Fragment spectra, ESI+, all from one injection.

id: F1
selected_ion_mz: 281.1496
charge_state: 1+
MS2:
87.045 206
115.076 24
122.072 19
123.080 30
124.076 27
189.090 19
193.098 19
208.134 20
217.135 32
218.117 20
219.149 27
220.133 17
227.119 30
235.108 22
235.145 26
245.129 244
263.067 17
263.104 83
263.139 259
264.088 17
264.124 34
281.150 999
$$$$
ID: The ion is C14H21N2O4+. Estimated probability 0.91. It comes off at 2.6 min.
Peaks:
  87.045 C4H7O2+
  115.076 C6H11O2+
  124.076 C7H10NO+
  193.098 C10H13N2O2+ loss of C4H8O2
  208.134 C12H18NO2+ loss of C2H3NO2
  218.117 C13H16NO2+ loss of CH5NO2
  219.149 C13H19N2O+ loss of CH2O3
  220.133 C13H18NO2+ loss of CH3NO2
  227.119 C14H15N2O+ loss of 3 H2O
  235.108 C12H15N2O3+ loss of C2H6O
  235.145 C13H19N2O2+ loss of CH2O2
  245.129 C14H17N2O2+ loss of 2 H2O
  263.139 C14H19N2O3+ loss of H2O
  264.124 C14H18NO4+ loss of NH3
  281.150 C14H21N2O4+ precursor

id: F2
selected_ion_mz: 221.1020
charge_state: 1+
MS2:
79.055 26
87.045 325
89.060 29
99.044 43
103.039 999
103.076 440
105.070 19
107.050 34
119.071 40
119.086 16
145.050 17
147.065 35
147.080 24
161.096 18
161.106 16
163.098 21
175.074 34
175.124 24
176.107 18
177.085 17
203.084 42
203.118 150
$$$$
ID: The ion is C9H17O6+. Estimated probability 1.00. It comes off at 2.6 min.
Peaks:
  87.045 C4H7O2+
  99.044 C5H7O2+
  103.039 C4H7O3+
  103.076 C5H11O2+

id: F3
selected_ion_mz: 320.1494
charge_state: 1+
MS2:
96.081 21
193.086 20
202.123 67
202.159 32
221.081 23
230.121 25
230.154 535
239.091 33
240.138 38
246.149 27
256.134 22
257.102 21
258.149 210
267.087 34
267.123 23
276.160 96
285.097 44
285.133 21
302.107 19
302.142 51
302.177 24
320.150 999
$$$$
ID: C17H22NO5+; most likely C17H21NO5 as [M+H]+. No structure assigned. Estimated probability 0.88. It comes off at 2.8 min.
Peaks:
  202.123 C13H16NO+
  202.159 C14H20N+
  221.081 C12H13O4+ loss of C5H9NO
  230.154 C15H20NO+ loss of C2H2O4
  239.091 C12H15O5+ loss of C5H7N
  240.138 C16H18NO+ loss of CH4O4
  246.149 C15H20NO2+ loss of C2H2O3
  256.134 C16H18NO2+ loss of CH2O2 + H2O
  258.149 C16H20NO2+ loss of CH2O3
  267.123 C14H19O5+ loss of C3H3N
  276.160 C16H22NO3+ loss of CO2
  320.150 C17H22NO5+ precursor

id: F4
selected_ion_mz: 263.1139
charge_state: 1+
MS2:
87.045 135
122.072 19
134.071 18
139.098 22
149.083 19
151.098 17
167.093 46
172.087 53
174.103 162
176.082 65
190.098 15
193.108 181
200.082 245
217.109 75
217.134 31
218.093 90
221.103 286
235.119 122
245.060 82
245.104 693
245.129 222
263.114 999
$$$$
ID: C12H15N4O3+; most likely C12H14N4O3 as [M+H]+. No structure assigned. Estimated probability 0.79. It comes off at 3.1 min.
Peaks:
  87.045 C4H7O2+
  167.093 C7H11N4O+ loss of C5H4O2
  172.087 C10H10N3+ loss of C2H5NO3
  174.103 C10H12N3+ loss of C2H3NO3
  176.082 C9H10N3O+ loss of C3H5NO2
  193.108 C9H13N4O+ loss of C3H2O2
  200.082 C11H10N3O+ loss of CH5NO2
  217.109 C11H13N4O+ loss of CH2O2
  218.093 C11H12N3O2+ loss of CH3NO
  221.103 C10H13N4O2+ loss of C2H2O
  235.119 C11H15N4O2+ loss of CO
  245.104 C12H13N4O2+ loss of H2O
  263.114 C12H15N4O3+ precursor

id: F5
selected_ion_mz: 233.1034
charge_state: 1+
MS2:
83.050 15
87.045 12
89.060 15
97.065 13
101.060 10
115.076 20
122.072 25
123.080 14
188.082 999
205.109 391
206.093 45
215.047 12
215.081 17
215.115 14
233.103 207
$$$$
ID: The ion is C11H13N4O2+. Estimated probability 0.98. It comes off at 2.7 min.
Peaks:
  188.082 C10H10N3O+ loss of CH3NO
  205.109 C10H13N4O+ loss of CO
  206.093 C10H12N3O2+ loss of HCN
  233.103 C11H13N4O2+ precursor

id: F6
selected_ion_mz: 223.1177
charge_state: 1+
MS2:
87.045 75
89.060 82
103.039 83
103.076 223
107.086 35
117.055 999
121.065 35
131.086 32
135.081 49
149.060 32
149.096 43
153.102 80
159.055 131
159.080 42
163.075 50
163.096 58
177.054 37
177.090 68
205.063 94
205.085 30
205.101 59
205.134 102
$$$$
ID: C9H19O6+; most likely C9H18O6 as [M+H]+. No structure assigned. Estimated probability 0.96. It comes off at 2.9 min.
Peaks:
  87.045 C4H7O2+
  89.060 C4H9O2+
  103.039 C4H7O3+
  103.076 C5H11O2+
  117.055 C5H9O3+
  163.096 C7H15O4+ loss of C2H4O2

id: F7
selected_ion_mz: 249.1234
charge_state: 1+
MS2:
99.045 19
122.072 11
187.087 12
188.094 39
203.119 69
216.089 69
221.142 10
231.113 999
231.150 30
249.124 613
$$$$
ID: C13H17N2O3+; most likely C13H16N2O3 as [M+H]+. No structure assigned. Estimated probability 0.90. It comes off at 3.0 min.
Peaks:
  203.119 C12H15N2O+ loss of CH2O2
  231.113 C13H15N2O2+ loss of H2O
  249.124 C13H17N2O3+ precursor
Possible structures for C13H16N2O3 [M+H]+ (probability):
  Cc1c(N)c(O)c2c(C)c3n(c2c1O)CCC3O (5%)
  Cc1c(CO)c2c(n1C)C(=O)C=C(N(C)C)C2=O (5%)
  CC1=C(N2CC2)C(=O)C(CCO)=C(N2CC2)C1=O (3%)
  not listed (87%)

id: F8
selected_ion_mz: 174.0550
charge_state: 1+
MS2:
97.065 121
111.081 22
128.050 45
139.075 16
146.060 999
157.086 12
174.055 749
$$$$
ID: The ion is C10H8NO2+. Estimated probability 1.00. It comes off at 2.9 min.
Peaks:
  128.050 C9H6N+ loss of CH2O2
  146.060 C9H8NO+ loss of CO
  174.055 C10H8NO2+ precursor

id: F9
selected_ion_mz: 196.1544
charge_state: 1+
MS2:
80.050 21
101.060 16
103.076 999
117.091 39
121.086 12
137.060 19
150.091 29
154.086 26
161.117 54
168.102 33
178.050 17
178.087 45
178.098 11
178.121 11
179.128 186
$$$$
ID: C8H22NO4+; most likely C8H18O4 as [M+NH4]+. No structure assigned. Likely class: Organooxygen compounds. Estimated probability 0.98. It comes off at 2.8 min.
Peaks:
  103.076 C5H11O2+ loss of C3H11NO2
  161.117 C8H17O3+ loss of H2O + NH3
  179.128 C8H19O4+ loss of NH3
Possible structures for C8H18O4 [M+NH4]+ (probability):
  2-(2-(2-ethoxyethoxy)ethoxy)ethanol, COCCOCCOCCOC (8%)
  3-[3-(2-hydroxyethoxy)propoxy]propan-1-ol, OCCCOCCCOCCO (3%)
  1-[1-(2-hydroxyethoxy)propan-2-yloxy]propan-2-ol, CC(O)COC(C)COCCO (in silico) (3%)
  not listed (86%)

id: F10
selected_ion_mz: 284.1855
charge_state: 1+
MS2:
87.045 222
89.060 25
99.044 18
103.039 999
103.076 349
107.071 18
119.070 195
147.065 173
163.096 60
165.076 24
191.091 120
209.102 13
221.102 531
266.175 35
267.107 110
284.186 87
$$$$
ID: The ion is C15H26NO4+. Estimated probability 0.91. It comes off at 2.6 min.
Peaks:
  87.045 C4H7O2+
  103.039 C4H7O3+
  103.076 C5H11O2+
  119.070 C5H11O3+
  147.065 C6H11O4+
  163.096 C7H15O4+
  284.186 C15H26NO4+ precursor

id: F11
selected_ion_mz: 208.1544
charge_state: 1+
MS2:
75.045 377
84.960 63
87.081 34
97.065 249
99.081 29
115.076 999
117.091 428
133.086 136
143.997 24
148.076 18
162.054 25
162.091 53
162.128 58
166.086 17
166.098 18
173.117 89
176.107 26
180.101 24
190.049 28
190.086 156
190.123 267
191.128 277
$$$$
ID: C9H22NO4+; most likely C9H18O4 as [M+NH4]+. No structure assigned. Estimated probability 0.96. It comes off at 3.1 min.
Peaks:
  75.045 C3H7O2+
  97.065 C6H9O+
  115.076 C6H11O2+ loss of C3H11NO2
  117.091 C6H13O2+ loss of C3H9NO2
  133.086 C6H13O3+ loss of C3H9NO
  173.117 C9H17O3+ loss of H2O + NH3
  191.128 C9H19O4+ loss of NH3

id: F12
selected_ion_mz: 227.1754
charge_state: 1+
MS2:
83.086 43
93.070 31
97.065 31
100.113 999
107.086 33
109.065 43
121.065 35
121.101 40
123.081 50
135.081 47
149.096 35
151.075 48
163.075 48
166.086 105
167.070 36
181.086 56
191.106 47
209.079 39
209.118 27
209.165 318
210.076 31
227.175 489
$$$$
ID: The ion is C12H23N2O2+. Estimated probability 0.96. It comes off at 2.9 min.
Peaks:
  83.086 C6H11+
  100.113 C6H14N+
  109.065 C7H9O+
  135.081 C9H11O+ loss of C3H12N2O
  209.165 C12H21N2O+ loss of H2O
  227.175 C12H23N2O2+ precursor

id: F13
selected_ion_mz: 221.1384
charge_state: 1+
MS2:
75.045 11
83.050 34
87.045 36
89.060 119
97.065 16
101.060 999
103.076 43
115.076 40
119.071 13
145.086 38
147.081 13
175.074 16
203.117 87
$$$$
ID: C10H21O5+; most likely C10H20O5 as [M+H]+. No structure assigned. Estimated probability 0.94. It comes off at 3.0 min.
Peaks:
  89.060 C4H9O2+
  101.060 C5H9O2+
  103.076 C5H11O2+
  115.076 C6H11O2+
Possible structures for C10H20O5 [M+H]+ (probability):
  2-[2-(2-methoxyethoxy)ethoxy]ethyl propanoate, CCC(=O)OCCOCCOCCOC (7%)
  1-[2-[2-(2-methoxyethoxy)ethoxy]ethoxy]propan-2-one, COCCOCCOCCOCC(C)=O (in silico) (5%)
  not listed (88%)

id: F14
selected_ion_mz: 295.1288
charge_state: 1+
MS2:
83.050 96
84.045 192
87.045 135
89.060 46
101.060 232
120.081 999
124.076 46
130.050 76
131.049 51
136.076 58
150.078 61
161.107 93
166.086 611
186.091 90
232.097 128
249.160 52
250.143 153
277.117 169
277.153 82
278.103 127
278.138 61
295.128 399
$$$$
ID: [M+H]+ of C14H18N2O5. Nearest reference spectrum Glutamylphenylalanine, NC(CCC(=O)NC(Cc1ccccc1)C(=O)O)C(=O)O; the fit is partial, so an isomer is as likely. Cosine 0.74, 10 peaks. It comes off at 3.1 min.
Peaks:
  84.045 C4H6NO+
  120.081 C8H10N+
  130.050 C5H8NO3+
  131.049 C9H7O+
  166.086 C9H12NO2+
  186.091 C12H12NO+
  232.097 C13H14NO3+ loss of CH5NO2
  278.103 C14H16NO5+ loss of NH3
  295.128 C14H19N2O5+ precursor

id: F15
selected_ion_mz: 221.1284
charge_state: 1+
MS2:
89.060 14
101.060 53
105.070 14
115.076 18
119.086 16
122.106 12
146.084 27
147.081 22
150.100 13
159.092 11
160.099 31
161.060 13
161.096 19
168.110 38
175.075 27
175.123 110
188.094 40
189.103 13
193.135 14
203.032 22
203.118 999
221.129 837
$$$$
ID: C12H17N2O2+; most likely C12H16N2O2 as [M+H]+. No structure assigned. Estimated probability 0.73. It comes off at 3.1 min.
Peaks:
  101.060 C5H9O2+
  175.123 C11H15N2+ loss of CH2O2
  203.118 C12H15N2O+ loss of H2O
  221.129 C12H17N2O2+ precursor

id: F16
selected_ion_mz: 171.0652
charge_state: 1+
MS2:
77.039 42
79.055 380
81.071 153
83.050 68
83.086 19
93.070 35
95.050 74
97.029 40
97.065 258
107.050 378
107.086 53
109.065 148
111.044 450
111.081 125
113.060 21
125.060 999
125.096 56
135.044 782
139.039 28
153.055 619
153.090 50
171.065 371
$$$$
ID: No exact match. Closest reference: Hydroxyphenyllactic acid, O=C(O)C(O)Cc1ccc(O)cc1 ([M+H]+ 183.0652), shifted by -12.0000 (-C). Ion C8H11O4+, neutral C8H10O4. Treat the relationship as a lead only. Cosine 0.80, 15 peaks. It comes off at 2.9 min.
Peaks:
  79.055 C6H7+ loss of C2H4O4
  81.071 C6H9+ loss of C2H2O4
  83.050 C5H7O+ loss of C3H4O3
  83.086 C6H11+ loss of C2O4
  93.070 C7H9+ loss of CH2O4
  95.050 C6H7O+ loss of C2H4O3
  97.065 C6H9O+ loss of C2H2O3
  107.050 C7H7O+ loss of CH2O2 + H2O
  109.065 C7H9O+ loss of CH2O3
  111.044 C6H7O2+ loss of C2H4O2
  113.060 C6H9O2+ loss of C2H2O2
  125.060 C7H9O2+ loss of CH2O2
  135.044 C8H7O2+ loss of 2 H2O
  153.055 C8H9O3+ loss of H2O
  171.065 C8H11O4+ precursor

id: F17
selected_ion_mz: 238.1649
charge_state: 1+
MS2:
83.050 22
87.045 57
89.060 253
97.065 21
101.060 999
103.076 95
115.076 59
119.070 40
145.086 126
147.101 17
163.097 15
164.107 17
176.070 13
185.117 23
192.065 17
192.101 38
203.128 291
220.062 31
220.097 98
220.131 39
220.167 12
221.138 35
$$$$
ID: C10H24NO5+; most likely C10H20O5 as [M+NH4]+. No structure assigned. Estimated probability 0.97. It comes off at 3.0 min.
Peaks:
  87.045 C4H7O2+
  89.060 C4H9O2+
  101.060 C5H9O2+
  103.076 C5H11O2+
  115.076 C6H11O2+
  145.086 C7H13O3+ loss of C3H11NO2
  203.128 C10H19O4+ loss of H2O + NH3

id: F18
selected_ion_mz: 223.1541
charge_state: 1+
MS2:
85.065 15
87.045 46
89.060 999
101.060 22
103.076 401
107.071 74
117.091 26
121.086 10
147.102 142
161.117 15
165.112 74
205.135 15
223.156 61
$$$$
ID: The ion is C10H23O5+. Likely class: Organooxygen compounds. Estimated probability 1.00. It comes off at 3.2 min.
Peaks:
  87.045 C4H7O2+
  89.060 C4H9O2+
  103.076 C5H11O2+
  107.071 C4H11O3+
  147.102 C7H15O3+ loss of C3H8O2
  165.112 C7H17O4+ loss of C3H6O
  223.156 C10H23O5+ precursor

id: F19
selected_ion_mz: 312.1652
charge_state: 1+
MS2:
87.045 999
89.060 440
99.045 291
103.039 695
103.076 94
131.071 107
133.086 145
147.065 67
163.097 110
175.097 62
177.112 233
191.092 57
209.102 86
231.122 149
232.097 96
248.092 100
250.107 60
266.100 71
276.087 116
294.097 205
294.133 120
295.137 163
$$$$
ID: C12H26NO8+; most likely C12H22O8 as [M+NH4]+. No structure assigned. Likely class: Carboxylic acids and derivatives. Estimated probability 0.96. It comes off at 2.7 min.
Peaks:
  87.045 C4H7O2+
  89.060 C4H9O2+
  99.045 C5H7O2+
  103.039 C4H7O3+
  103.076 C5H11O2+
  131.071 C6H11O3+
  133.086 C6H13O3+
  147.065 C6H11O4+
  163.097 C7H15O4+
  175.097 C8H15O4+
  177.112 C8H17O4+
  191.092 C8H15O5+
  209.102 C8H17O6+
  231.122 C11H19O5+ loss of CH7NO3
Possible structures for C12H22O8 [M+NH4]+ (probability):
  COC(=O)CCOCCOCCOCCOCC(=O)O (10%)
  not listed (90%)

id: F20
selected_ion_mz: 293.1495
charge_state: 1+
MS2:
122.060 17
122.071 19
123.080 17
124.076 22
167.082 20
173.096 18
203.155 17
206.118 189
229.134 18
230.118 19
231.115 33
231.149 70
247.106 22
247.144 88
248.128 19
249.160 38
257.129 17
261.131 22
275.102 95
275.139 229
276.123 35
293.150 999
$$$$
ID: The ion is C15H21N2O4+. Estimated probability 0.99. It comes off at 2.9 min.
Peaks:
  122.060 C7H8NO+
  124.076 C7H10NO+
  167.082 C8H11N2O2+
  173.096 C12H13O+
  203.155 C13H19N2+ loss of C2H2O4
  206.118 C12H16NO2+ loss of C3H5NO2
  229.134 C14H17N2O+ loss of CH2O2 + H2O
  230.118 C14H16NO2+ loss of CH5NO2
  231.149 C14H19N2O+ loss of CH2O3
  247.144 C14H19N2O2+ loss of CH2O2
  248.128 C14H18NO3+ loss of CH3NO
  249.160 C14H21N2O2+ loss of CO2
  257.129 C15H17N2O2+ loss of 2 H2O
  275.139 C15H19N2O3+ loss of H2O
  276.123 C15H18NO4+ loss of NH3
  293.150 C15H21N2O4+ precursor

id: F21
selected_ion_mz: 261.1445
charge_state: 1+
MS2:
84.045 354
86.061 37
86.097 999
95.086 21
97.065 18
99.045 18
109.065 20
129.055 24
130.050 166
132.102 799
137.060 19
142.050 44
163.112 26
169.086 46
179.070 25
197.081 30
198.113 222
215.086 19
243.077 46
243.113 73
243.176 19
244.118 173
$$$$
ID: [M+H]+, C11H20N2O5, CC(C)CC(NC(=O)CCC(N)C(=O)O)C(=O)O, gamma-Glutamylleucine [level 2] Regioisomers cannot be ruled out by MS2. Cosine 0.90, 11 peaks. It comes off at 2.7 min.
Peaks:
  84.045 C4H6NO+
  86.061 C4H8NO+
  86.097 C5H12N+
  130.050 C5H8NO3+
  132.102 C6H14NO2+
  142.050 C6H8NO3+
  169.086 C9H13O3+ loss of C2H8N2O2
  198.113 C10H16NO3+ loss of CH5NO2
  244.118 C11H18NO5+ loss of NH3

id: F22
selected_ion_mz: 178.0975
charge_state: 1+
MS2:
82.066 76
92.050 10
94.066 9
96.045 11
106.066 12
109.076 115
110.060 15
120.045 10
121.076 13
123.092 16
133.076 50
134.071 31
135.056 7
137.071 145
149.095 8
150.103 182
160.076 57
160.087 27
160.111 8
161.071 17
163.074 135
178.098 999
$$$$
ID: The ion is C9H12N3O+. Estimated probability 1.00. It comes off at 2.9 min.
Peaks:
  82.066 C5H8N+ loss of C4H4N2O
  92.050 C6H6N+ loss of C3H6N2O
  94.066 C6H8N+ loss of C3H4N2O
  96.045 C5H6NO+ loss of C4H6N2
  106.066 C7H8N+ loss of C2H4N2O
  109.076 C6H9N2+ loss of C3H3NO
  110.060 C6H8NO+ loss of C3H4N2
  120.045 C7H6NO+ loss of C2H6N2
  121.076 C7H9N2+ loss of C2H3NO
  133.076 C8H9N2+ loss of CH3NO
  134.071 C7H8N3+ loss of C2H4O
  135.056 C7H7N2O+ loss of C2H5N
  137.071 C7H9N2O+ loss of C2H3N
  150.103 C8H12N3+ loss of CO
  160.087 C9H10N3+ loss of H2O
  161.071 C9H9N2O+ loss of NH3
  163.074 C8H9N3O+•
  178.098 C9H12N3O+ precursor

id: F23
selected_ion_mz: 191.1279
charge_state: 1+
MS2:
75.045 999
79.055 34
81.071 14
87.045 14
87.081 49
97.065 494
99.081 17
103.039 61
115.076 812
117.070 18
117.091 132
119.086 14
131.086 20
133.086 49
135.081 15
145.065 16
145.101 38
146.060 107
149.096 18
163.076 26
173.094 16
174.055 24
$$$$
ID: The ion is C9H19O4+. Estimated probability 1.00. It comes off at 3.1 min.
Peaks:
  75.045 C3H7O2+
  87.081 C5H11O+
  97.065 C6H9O+ loss of C3H10O3
  103.039 C4H7O3+ loss of C5H12O
  115.076 C6H11O2+ loss of C3H8O2
  117.091 C6H13O2+ loss of C3H6O2
  133.086 C6H13O3+ loss of C3H6O

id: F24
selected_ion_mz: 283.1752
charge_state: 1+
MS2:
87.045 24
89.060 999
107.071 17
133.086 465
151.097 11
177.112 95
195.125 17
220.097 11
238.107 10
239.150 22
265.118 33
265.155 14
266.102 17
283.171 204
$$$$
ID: [M+H]+, C12H26O7, OCCOCCOCCOCCOCCOCCO, Hexaethylene glycol [level 2]. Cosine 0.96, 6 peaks. It comes off at 2.8 min.
Peaks:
  87.045 C4H7O2+
  89.060 C4H9O2+ (piece *CCOCCO)
  133.086 C6H13O3+ (piece *CCOCCOCCO)
  151.097 C6H15O4+ (piece *OCCOCCOCCO)
  177.112 C8H17O4+ (piece *CCOCCOCCOCCO)
  239.150 C10H23O6+ loss of C2H4O

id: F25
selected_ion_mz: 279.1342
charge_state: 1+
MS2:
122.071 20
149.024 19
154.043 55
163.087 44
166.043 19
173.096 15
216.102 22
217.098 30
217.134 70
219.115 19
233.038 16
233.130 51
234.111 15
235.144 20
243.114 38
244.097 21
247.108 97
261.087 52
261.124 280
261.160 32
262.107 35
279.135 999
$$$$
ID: The ion is C14H19N2O4+. Estimated probability 0.91. It comes off at 2.8 min.
Peaks:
  149.024 C8H5O3+
  163.087 C9H11N2O+
  173.096 C12H13O+
  216.102 C13H14NO2+ loss of CH5NO2
  217.098 C12H13N2O2+ loss of C2H6O2
  217.134 C13H17N2O+ loss of CH2O3
  233.130 C13H17N2O2+ loss of CH2O2
  235.144 C13H19N2O2+ loss of CO2
  243.114 C14H15N2O2+ loss of 2 H2O
  244.097 C14H14NO3+ loss of H2O + NH3
  247.108 C13H15N2O3+ loss of CH4O
  261.124 C14H17N2O3+ loss of H2O
  262.107 C14H16NO4+ loss of NH3
  279.135 C14H19N2O4+ precursor

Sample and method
Species named by the depositors: Bacillariophyta
MS platform: Q Exactive
Preparation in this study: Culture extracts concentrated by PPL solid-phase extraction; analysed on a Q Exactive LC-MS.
Sample: extract: PPL solid-phase extraction
Data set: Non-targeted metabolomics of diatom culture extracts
Tags: Diatom, Exometabolome, Environmental Metabolomics
